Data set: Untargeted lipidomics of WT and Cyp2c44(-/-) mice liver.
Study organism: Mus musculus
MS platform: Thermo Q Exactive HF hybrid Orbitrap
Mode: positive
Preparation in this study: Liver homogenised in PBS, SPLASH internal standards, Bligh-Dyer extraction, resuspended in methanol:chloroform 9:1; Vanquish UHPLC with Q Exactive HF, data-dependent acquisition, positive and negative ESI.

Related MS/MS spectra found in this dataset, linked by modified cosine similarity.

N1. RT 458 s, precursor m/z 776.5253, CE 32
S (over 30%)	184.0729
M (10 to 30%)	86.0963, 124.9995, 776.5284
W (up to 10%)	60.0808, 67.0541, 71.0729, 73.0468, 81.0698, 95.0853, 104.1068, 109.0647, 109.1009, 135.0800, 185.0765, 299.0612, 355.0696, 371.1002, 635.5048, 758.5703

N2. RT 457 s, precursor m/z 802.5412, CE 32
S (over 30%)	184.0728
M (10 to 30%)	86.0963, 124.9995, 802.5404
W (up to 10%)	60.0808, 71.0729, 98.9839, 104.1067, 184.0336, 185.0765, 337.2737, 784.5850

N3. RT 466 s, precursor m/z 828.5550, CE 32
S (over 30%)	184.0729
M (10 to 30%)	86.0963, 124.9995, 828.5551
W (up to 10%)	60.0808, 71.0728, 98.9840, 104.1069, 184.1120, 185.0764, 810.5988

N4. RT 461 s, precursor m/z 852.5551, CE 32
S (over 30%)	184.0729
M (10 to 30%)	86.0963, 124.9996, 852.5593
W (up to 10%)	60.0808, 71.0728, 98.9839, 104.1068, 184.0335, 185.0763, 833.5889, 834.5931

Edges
N4 - N3: 24.0001 (+C2)
N3 - N2: 26.0139 (+C2H2)
N3 - N1: 52.0297 (+C4H4)

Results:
N3: Peaks explained: 184.0729 C5H15NO4P+, 124.9995 C2H6O4P+, 86.0963 C5H12N+, 60.0808 C3H10N+. Lipid: PC 40:9 (C48H78NO8P, [M+H]+).
N4: Main product ions: 184.0729 C5H15NO4P+, 124.9996 C2H6O4P+, 86.0963 C5H12N+. phosphatidylcholine; PC 42:11; C50H78NO8P; [M+H]+. Only the total of carbons and double bonds is known.
N2: PC 38:8, C46H76NO8P, [M+H]+; phosphatidylcholine by its class-specific fragments.
N1: [M+H]+ of PC 36:7, C44H74NO8P (rule-based lipid annotation).
